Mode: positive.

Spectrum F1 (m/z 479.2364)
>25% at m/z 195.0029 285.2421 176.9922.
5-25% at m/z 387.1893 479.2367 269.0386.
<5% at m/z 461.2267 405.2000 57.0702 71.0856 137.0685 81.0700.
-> Lipid LPG 14:0 (C20H41O9P, [M+Na]+); chains and positions are not fixed. Confidence 0.90. RT 408 s.
Peak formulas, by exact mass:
m/z 176.9922 C3H7NaO5P+
m/z 195.0029 C3H9NaO6P+
m/z 269.0386 C6H15NaO8P+
m/z 285.2421 C17H33O3+
m/z 387.1893 C17H33NaO6P+ loss of C3H8O3
m/z 479.2367 C20H41NaO9P+ precursor

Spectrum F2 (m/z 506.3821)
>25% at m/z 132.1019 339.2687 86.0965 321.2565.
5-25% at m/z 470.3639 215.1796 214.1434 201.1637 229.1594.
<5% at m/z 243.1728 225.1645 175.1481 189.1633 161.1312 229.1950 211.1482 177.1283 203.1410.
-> Ion C30H52NO5+, likely [M+H]+ of C30H51NO5; structure open. Class: Steroids and steroid derivatives. Confidence 0.97. RT 409 s.
Chance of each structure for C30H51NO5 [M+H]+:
leucinodeoxycholic acid, CC(C)CC(NC(=O)CCC(C)C1CCC2C3CCC4CC(O)CCC4(C)C3CC(O)C12C)C(=O)O, p=49%
Ile-DCA, CCC(C)C(NC(=O)CCC(C)C1CCC2C3CCC4CC(O)CCC4(C)C3CC(O)C12C)C(=O)O, p=11%
Leucine conjugated chenodeoxycholic acid, CC(C)CC(NC(=O)CCC(C)C1CCC2C3C(O)CC4CC(O)CCC4(C)C3CCC12C)C(=O)O, p=3%
other, p=37%
Peak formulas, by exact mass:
m/z 86.0965 C5H12N+
m/z 132.1019 C6H14NO2+
m/z 175.1481 C13H19+
m/z 189.1633 C14H21+
m/z 201.1637 C15H21+
m/z 214.1434 C11H20NO3+
m/z 215.1796 C16H23+
m/z 225.1645 C17H21+
m/z 229.1594 C16H21O+
m/z 470.3639 C30H48NO3+ loss of 2 H2O

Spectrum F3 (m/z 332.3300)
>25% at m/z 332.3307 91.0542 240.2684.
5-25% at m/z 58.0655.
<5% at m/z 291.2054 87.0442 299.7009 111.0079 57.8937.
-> The ion is C23H42N+. Confidence 1.00. RT 410 s.
Peak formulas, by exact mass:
m/z 58.0655 C3H8N+
m/z 91.0542 C7H7+
m/z 240.2684 C16H34N+ loss of C7H8
m/z 332.3307 C23H42N+ precursor

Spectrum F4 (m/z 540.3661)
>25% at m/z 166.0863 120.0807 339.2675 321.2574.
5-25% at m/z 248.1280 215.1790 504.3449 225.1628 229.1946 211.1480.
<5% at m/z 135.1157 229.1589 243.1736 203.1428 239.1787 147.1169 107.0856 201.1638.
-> [M+H]+, C33H49NO5, CC(CCC(=O)NC(Cc1ccccc1)C(=O)O)C1CCC2C3CCC4CC(O)CCC4(C)C3CC(O)C12C, Phe-DCA [level 2] Could also be Phenylalanine conjugated chenodeoxycholic acid (CC(CCC(=O)NC(Cc1ccccc1)C(=O)O)C1CCC2C3C(O)CC4CC(O)CCC4(C)C3CCC12C). RT 411 s.
Peak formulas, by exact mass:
m/z 107.0856 C8H11+
m/z 120.0807 C8H10N+
m/z 147.1169 C11H15+
m/z 166.0863 C9H12NO2+
m/z 201.1638 C15H21+
m/z 203.1428 C14H19O+
m/z 211.1480 C16H19+
m/z 215.1790 C16H23+
m/z 225.1628 C17H21+
m/z 229.1589 C16H21O+
m/z 229.1946 C17H25+
m/z 239.1787 C18H23+
m/z 243.1736 C17H23O+
m/z 248.1280 C14H18NO3+
m/z 321.2574 C24H33+
m/z 339.2675 C24H35O+

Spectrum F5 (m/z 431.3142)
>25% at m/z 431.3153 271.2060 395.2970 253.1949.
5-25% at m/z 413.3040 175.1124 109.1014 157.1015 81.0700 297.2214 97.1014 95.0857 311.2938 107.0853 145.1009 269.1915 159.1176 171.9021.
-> The ion is C27H43O4+. Confidence 0.99. RT 417 s.
Chance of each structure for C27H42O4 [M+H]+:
3beta-hydroxycholest-5-en-7-one-26-oate, CC(CCCC(C)C1CCC2C3C(=O)C=C4CC(O)CCC4(C)C3CCC12C)C(=O)O, p=17%
CC1CCC(C(C)C2CCC3C4CC(=O)C5CC(O)CCC5(C)C4CCC23C)OC1=O (in silico), p=5%
CC(CCC1OC2CC3C4CC=C5CC(O)CCC5(C)C4CCC3(C)C2C1C)C(=O)O, p=4%
other, p=74%
Peak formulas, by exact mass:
m/z 81.0700 C6H9+
m/z 95.0857 C7H11+
m/z 97.1014 C7H13+
m/z 107.0853 C8H11+
m/z 109.1014 C8H13+
m/z 145.1009 C11H13+
m/z 157.1015 C12H13+
m/z 159.1176 C12H15+
m/z 175.1124 C12H15O+
m/z 253.1949 C19H25+
m/z 271.2060 C19H27O+
m/z 297.2214 C21H29O+
m/z 311.2938 C20H39O2+
m/z 413.3040 C27H41O3+ loss of H2O
m/z 431.3153 C27H43O4+ precursor

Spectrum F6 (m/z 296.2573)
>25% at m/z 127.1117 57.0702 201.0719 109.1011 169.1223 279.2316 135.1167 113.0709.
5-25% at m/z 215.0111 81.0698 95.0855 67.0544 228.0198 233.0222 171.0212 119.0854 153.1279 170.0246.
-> The ion is C18H34NO2+. Confidence 0.99. RT 417 s.
Peak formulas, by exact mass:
m/z 57.0702 C4H9+
m/z 67.0544 C5H7+
m/z 81.0698 C6H9+
m/z 95.0855 C7H11+
m/z 109.1011 C8H13+
m/z 119.0854 C9H11+
m/z 127.1117 C8H15O+
m/z 135.1167 C10H15+
m/z 153.1279 C10H17O+
m/z 169.1223 C10H17O2+
m/z 279.2316 C18H31O2+ loss of NH3

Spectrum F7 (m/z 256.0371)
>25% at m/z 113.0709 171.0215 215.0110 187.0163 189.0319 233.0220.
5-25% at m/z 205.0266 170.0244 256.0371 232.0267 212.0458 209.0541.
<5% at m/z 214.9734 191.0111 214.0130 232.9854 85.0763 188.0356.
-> Not annotated. RT 418 s.

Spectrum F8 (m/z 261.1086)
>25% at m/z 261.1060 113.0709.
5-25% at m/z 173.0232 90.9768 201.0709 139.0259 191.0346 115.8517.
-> No annotation. RT 419 s.

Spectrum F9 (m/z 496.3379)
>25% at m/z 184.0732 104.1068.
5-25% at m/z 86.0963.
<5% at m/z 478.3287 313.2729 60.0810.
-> Fragments are those of a lysophosphatidylcholine. Mass fits LPC 16:0, C24H50NO7P, as [M+H]+. RT 419 s.
Peak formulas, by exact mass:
m/z 86.0963 C5H12N+
m/z 104.1068 C5H14NO+
m/z 184.0732 C5H15NO4P+
m/z 313.2729 C19H37O3+
m/z 478.3287 C24H49NO6P+ loss of H2O

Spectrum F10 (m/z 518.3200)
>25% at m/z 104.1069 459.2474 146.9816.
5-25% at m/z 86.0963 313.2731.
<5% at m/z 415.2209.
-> Lipid LPC 16:0 (C24H50NO7P, [M+Na]+), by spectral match. RT 420 s.
Peak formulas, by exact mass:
m/z 86.0963 C5H12N+
m/z 104.1069 C5H14NO+
m/z 146.9816 C2H5NaO4P+
m/z 313.2731 C19H37O3+
m/z 415.2209 C19H37NaO6P+
m/z 459.2474 C21H41NaO7P+ loss of C3H9N

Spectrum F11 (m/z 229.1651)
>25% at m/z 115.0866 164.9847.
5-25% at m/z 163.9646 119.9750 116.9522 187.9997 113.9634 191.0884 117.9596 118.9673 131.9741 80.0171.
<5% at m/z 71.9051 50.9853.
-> The ion is C10H21N4O2+. Confidence 0.99. RT 422 s.
Peak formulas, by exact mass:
m/z 115.0866 C5H11N2O+

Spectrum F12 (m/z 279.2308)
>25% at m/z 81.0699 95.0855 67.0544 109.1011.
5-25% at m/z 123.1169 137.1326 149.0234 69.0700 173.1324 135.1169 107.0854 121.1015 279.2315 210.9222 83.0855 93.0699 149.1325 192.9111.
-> The ion is C18H31O2+. Confidence 1.00. RT 423 s.
Peak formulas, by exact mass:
m/z 67.0544 C5H7+
m/z 69.0700 C5H9+
m/z 81.0699 C6H9+
m/z 83.0855 C6H11+
m/z 93.0699 C7H9+
m/z 95.0855 C7H11+
m/z 107.0854 C8H11+
m/z 109.1011 C8H13+
m/z 121.1015 C9H13+
m/z 123.1169 C9H15+
m/z 135.1169 C10H15+
m/z 137.1326 C10H17+
m/z 149.1325 C11H17+
m/z 279.2315 C18H31O2+ precursor

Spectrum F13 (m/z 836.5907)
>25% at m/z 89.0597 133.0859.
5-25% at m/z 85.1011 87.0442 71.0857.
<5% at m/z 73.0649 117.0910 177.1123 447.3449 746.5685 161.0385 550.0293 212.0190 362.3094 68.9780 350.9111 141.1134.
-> Ion C40H86NO16+, likely [M+NH4]+ of C40H82O16; structure open. Class: Organooxygen compounds. Confidence 0.90. RT 429 s.
Chance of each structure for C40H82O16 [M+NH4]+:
CCCCCCCCCCOCCOCCOCCOCCOCCOCCOCCOCCOCCOCCOCCOCCOCCOCCOCCO, p=48%
other, p=52%
Peak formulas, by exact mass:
m/z 71.0857 C5H11+
m/z 73.0649 C4H9O+
m/z 85.1011 C6H13+
m/z 87.0442 C4H7O2+
m/z 89.0597 C4H9O2+
m/z 117.0910 C6H13O2+
m/z 133.0859 C6H13O3+
m/z 177.1123 C8H17O4+

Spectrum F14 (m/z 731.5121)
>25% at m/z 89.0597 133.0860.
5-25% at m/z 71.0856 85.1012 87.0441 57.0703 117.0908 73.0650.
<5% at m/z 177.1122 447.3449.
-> The ion is C36H75O14+. Class: Organooxygen compounds. Confidence 0.95. RT 430 s.
Peak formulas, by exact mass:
m/z 57.0703 C4H9+
m/z 71.0856 C5H11+
m/z 73.0650 C4H9O+
m/z 85.1012 C6H13+
m/z 87.0441 C4H7O2+
m/z 89.0597 C4H9O2+
m/z 117.0908 C6H13O2+
m/z 133.0860 C6H13O3+

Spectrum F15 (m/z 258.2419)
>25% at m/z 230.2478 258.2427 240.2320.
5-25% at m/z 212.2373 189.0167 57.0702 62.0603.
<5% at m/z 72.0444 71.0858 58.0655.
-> Ion C15H32NO2+, likely [M+H]+ of C15H31NO2; structure open. Confidence 0.92. RT 431 s.
Chance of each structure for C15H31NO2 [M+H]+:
CCCCCCCCCCCCN(C=O)CCO (in silico), p=20%
other, p=80%
Peak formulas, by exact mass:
m/z 57.0702 C4H9+
m/z 62.0603 C2H8NO+
m/z 72.0444 C3H6NO+
m/z 212.2373 C14H30N+ loss of CH2O2
m/z 230.2478 C14H32NO+ loss of CO
m/z 240.2320 C15H30NO+ loss of H2O
m/z 258.2427 C15H32NO2+ precursor

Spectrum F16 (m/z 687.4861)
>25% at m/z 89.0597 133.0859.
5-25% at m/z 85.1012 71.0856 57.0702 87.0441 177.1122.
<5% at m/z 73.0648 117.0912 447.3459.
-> Ion C34H71O13+, likely [M+H]+ of C34H70O13; structure open. Confidence 0.95. RT 431 s.
Chance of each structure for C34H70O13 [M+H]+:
CCCCCCCCCCOCCOCCOCCOCCOCCOCCOCCOCCOCCOCCOCCOCCO, p=48%
other, p=52%
Peak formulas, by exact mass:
m/z 57.0702 C4H9+
m/z 71.0856 C5H11+
m/z 73.0648 C4H9O+
m/z 85.1012 C6H13+
m/z 87.0441 C4H7O2+
m/z 89.0597 C4H9O2+
m/z 117.0912 C6H13O2+
m/z 133.0859 C6H13O3+
m/z 177.1122 C8H17O4+

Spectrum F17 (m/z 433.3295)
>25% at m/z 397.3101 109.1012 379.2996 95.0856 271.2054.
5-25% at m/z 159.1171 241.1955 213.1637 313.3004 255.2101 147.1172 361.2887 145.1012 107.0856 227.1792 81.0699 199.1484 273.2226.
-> The ion is C27H45O4+. Confidence 1.00. RT 432 s.
Peak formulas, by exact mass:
m/z 81.0699 C6H9+
m/z 95.0856 C7H11+
m/z 107.0856 C8H11+
m/z 109.1012 C8H13+
m/z 145.1012 C11H13+
m/z 147.1172 C11H15+
m/z 159.1171 C12H15+
m/z 199.1484 C15H19+
m/z 213.1637 C16H21+
m/z 227.1792 C17H23+
m/z 241.1955 C18H25+
m/z 255.2101 C19H27+
m/z 271.2054 C19H27O+
m/z 361.2887 C27H37+ loss of H8O4
m/z 379.2996 C27H39O+ loss of 3 H2O
m/z 397.3101 C27H41O2+ loss of 2 H2O

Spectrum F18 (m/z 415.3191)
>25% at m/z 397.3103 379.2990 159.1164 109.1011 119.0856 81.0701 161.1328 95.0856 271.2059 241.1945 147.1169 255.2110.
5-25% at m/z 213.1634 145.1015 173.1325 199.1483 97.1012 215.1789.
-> The ion is C27H43O3+. Confidence 1.00. RT 432 s.
Peak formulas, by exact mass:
m/z 81.0701 C6H9+
m/z 95.0856 C7H11+
m/z 97.1012 C7H13+
m/z 109.1011 C8H13+
m/z 119.0856 C9H11+
m/z 145.1015 C11H13+
m/z 147.1169 C11H15+
m/z 159.1164 C12H15+
m/z 161.1328 C12H17+
m/z 173.1325 C13H17+
m/z 199.1483 C15H19+
m/z 213.1634 C16H21+
m/z 215.1789 C16H23+
m/z 241.1945 C18H25+
m/z 255.2110 C19H27+
m/z 271.2059 C19H27O+
m/z 379.2990 C27H39O+ loss of 2 H2O
m/z 397.3103 C27H41O2+ loss of H2O

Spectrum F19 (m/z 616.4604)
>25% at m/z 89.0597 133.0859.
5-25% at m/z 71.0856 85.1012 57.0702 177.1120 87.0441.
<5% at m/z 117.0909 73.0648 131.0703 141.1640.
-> Ion C30H66NO11+, likely [M+NH4]+ of C30H62O11; structure open. Confidence 0.99. RT 433 s.
Chance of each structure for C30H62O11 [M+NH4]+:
CCCCCCCCCCOCCOCCOCCOCCOCCOCCOCCOCCOCCOCCO, p=46%
other, p=54%
Peak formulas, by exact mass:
m/z 57.0702 C4H9+
m/z 71.0856 C5H11+
m/z 85.1012 C6H13+
m/z 87.0441 C4H7O2+
m/z 89.0597 C4H9O2+
m/z 117.0909 C6H13O2+
m/z 133.0859 C6H13O3+
m/z 177.1120 C8H17O4+

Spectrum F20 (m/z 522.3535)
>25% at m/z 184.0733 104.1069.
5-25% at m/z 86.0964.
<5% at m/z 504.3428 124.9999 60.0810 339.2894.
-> [M+H]+ of LPC 18:1, C26H52NO7P (rule-based lipid annotation). Double-bond position and branching are not determined. RT 434 s.
Peak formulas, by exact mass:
m/z 86.0964 C5H12N+
m/z 104.1069 C5H14NO+
m/z 184.0733 C5H15NO4P+

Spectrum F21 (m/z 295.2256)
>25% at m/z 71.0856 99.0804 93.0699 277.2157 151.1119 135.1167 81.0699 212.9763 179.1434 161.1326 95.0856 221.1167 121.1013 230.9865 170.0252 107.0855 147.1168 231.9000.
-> The ion is C18H31O3+. Confidence 1.00. RT 435 s.
Peak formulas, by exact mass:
m/z 71.0856 C5H11+
m/z 81.0699 C6H9+
m/z 93.0699 C7H9+
m/z 95.0856 C7H11+
m/z 99.0804 C6H11O+
m/z 107.0855 C8H11+
m/z 121.1013 C9H13+
m/z 135.1167 C10H15+
m/z 147.1168 C11H15+
m/z 151.1119 C10H15O+
m/z 161.1326 C12H17+
m/z 179.1434 C12H19O+
m/z 277.2157 C18H29O2+ loss of H2O

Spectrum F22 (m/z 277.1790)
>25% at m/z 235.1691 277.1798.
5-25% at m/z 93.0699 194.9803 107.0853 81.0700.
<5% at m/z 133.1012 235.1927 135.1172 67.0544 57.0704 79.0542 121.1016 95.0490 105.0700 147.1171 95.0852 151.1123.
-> The ion is C17H25O3+. Confidence 1.00. RT 442 s.
Peak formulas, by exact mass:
m/z 81.0700 C6H9+
m/z 93.0699 C7H9+
m/z 107.0853 C8H11+
m/z 133.1012 C10H13+
m/z 135.1172 C10H15+
m/z 235.1691 C15H23O2+ loss of C2H2O
m/z 277.1798 C17H25O3+ precursor

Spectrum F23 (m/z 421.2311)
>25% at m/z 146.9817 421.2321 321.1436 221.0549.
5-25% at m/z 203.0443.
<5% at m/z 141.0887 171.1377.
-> Ion C18H39NaO7P+, likely [M+Na]+ of C18H39O7P; structure open. Confidence 1.00. RT 443 s.
Chance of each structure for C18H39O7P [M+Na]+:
Tri(butoxyethyl)phosphate, CCCCOCCOP(=O)(OCCOCCCC)OCCOCCCC, p=17%
other, p=83%
Peak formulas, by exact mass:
m/z 141.0887 C6H14NaO2+
m/z 146.9817 C2H5NaO4P+
m/z 171.1377 C10H19O2+
m/z 203.0443 C6H13NaO4P+
m/z 221.0549 C6H15NaO5P+
m/z 321.1436 C12H27NaO6P+
m/z 421.2321 C18H39NaO7P+ precursor

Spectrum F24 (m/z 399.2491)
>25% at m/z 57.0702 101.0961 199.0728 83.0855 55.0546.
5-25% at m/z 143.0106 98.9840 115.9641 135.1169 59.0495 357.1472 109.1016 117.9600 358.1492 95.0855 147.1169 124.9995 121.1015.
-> Level 2: Tri(butoxyethyl)phosphate | C18H39O7P | [M+H]+ | CCCCOCCOP(=O)(OCCOCCCC)OCCOCCCC. RT 443 s.
Peak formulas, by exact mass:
m/z 55.0546 C4H7+
m/z 57.0702 C4H9+ from *CCCC
m/z 59.0495 C3H7O+
m/z 83.0855 C6H11+
m/z 98.9840 H4O4P+
m/z 101.0961 C6H13O+ from *CCOCCCC
m/z 124.9995 C2H6O4P+
m/z 143.0106 C2H8O5P+
m/z 199.0728 C6H16O5P+

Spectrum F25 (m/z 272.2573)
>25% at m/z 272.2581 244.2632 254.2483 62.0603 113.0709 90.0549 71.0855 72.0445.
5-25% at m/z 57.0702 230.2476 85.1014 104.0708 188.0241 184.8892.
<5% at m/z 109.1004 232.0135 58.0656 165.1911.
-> [M+H]+ of NAE 14:0, C16H33NO2 (rule-based lipid annotation). RT 446 s.
Peak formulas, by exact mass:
m/z 57.0702 C4H9+
m/z 58.0656 C3H8N+
m/z 62.0603 C2H8NO+
m/z 71.0855 C5H11+
m/z 72.0445 C3H6NO+
m/z 85.1014 C6H13+
m/z 90.0549 C3H8NO2+
m/z 104.0708 C4H10NO2+
m/z 109.1004 C8H13+
m/z 230.2476 C14H32NO+ loss of C2H2O
m/z 244.2632 C15H34NO+ loss of CO
m/z 254.2483 C16H32NO+ loss of H2O
m/z 272.2581 C16H34NO2+ precursor

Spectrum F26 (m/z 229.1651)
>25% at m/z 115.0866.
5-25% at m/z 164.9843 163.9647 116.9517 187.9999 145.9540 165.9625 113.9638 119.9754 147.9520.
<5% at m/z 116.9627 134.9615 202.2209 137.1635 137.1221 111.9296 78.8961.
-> The ion is C10H21N4O2+. Confidence 0.99. RT 450 s.
Peak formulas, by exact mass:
m/z 115.0866 C5H11N2O+

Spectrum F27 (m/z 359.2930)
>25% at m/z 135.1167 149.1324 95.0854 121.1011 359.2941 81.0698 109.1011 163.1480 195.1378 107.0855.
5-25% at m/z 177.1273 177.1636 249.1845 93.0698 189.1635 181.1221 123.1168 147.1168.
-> Neutral formula C24H40O3 ([M+H-H2O]+); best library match Lithocholic acid, SMILES CC(CCC(=O)O)C1CCC2C3CCC4CC(O)CCC4(C)C3CCC12C. RT 459 s.
Peak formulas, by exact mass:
m/z 81.0698 C6H9+
m/z 93.0698 C7H9+
m/z 95.0854 C7H11+
m/z 107.0855 C8H11+
m/z 109.1011 C8H13+
m/z 121.1011 C9H13+
m/z 123.1168 C9H15+
m/z 135.1167 C10H15+
m/z 147.1168 C11H15+
m/z 149.1324 C11H17+
m/z 163.1480 C12H19+
m/z 177.1273 C12H17O+
m/z 177.1636 C13H21+
m/z 181.1221 C11H17O2+
m/z 189.1635 C14H21+
m/z 195.1378 C12H19O2+
m/z 249.1845 C16H25O2+
m/z 359.2941 C24H39O2+ precursor

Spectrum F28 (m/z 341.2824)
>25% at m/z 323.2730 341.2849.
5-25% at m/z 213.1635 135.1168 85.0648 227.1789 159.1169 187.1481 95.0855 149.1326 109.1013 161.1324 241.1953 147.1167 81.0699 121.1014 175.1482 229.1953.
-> The ion is C24H37O+. Class: Steroids and steroid derivatives. Confidence 1.00. RT 460 s.
Chance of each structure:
CC(CCC=O)C1CCC2C3CCC4CC(O)CCC4(C)C3=CCC12C as [M+H-H2O]+, p=4%
CC(=O)CCCC1CCC2C3CC=C4CC(O)CCC4(C)C3CCC12C as [M+H-H2O]+, p=3%
Lithocholic acid, CC(CCC(=O)O)C1CCC2C3CCC4CC(O)CCC4(C)C3CCC12C as [M+H-2H2O]+, p=3%
other, p=90%
Peak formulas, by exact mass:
m/z 81.0699 C6H9+
m/z 85.0648 C5H9O+
m/z 95.0855 C7H11+
m/z 109.1013 C8H13+
m/z 121.1014 C9H13+
m/z 135.1168 C10H15+
m/z 147.1167 C11H15+
m/z 149.1326 C11H17+
m/z 159.1169 C12H15+
m/z 161.1324 C12H17+
m/z 175.1482 C13H19+
m/z 187.1481 C14H19+
m/z 213.1635 C16H21+
m/z 227.1789 C17H23+
m/z 229.1953 C17H25+
m/z 241.1953 C18H25+
m/z 323.2730 C24H35+ loss of H2O
m/z 341.2849 C24H37O+ precursor

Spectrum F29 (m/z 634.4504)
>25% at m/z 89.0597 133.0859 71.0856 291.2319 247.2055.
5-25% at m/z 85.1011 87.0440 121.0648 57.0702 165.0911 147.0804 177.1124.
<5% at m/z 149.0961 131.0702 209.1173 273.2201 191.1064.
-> Neutral formula C33H60O10 ([M+NH4]+); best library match Nonoxynol-9, SMILES CCCCCCCCCc1ccc(OCCOCCOCCOCCOCCOCCOCCOCCOCCO)cc1. RT 466 s.
Peak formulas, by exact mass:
m/z 57.0702 C4H9+ from *CCCC
m/z 71.0856 C5H11+ from *CCCCC
m/z 85.1011 C6H13+ from *CCCCCC
m/z 87.0440 C4H7O2+
m/z 89.0597 C4H9O2+ from *CCOCCO
m/z 121.0648 C8H9O+
m/z 131.0702 C6H11O3+
m/z 133.0859 C6H13O3+ from *CCOCCOCCO
m/z 147.0804 C10H11O+
m/z 149.0961 C10H13O+
m/z 165.0911 C10H13O2+
m/z 177.1124 C8H17O4+ from *CCOCCOCCOCCO
m/z 191.1064 C12H15O2+
m/z 209.1173 C12H17O3+
m/z 247.2055 C17H27O+ from *CCOc1ccc(CCCCCCCCC)cc1
m/z 291.2319 C19H31O2+ from *CCOCCOc1ccc(CCCCCCCCC)cc1

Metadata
Organism: Panthera leo
MS platform: Q Exactive
Method: LC-MS/MS, Q Exactive, DDA
Material: feces
Extract: 50% methanol
Title: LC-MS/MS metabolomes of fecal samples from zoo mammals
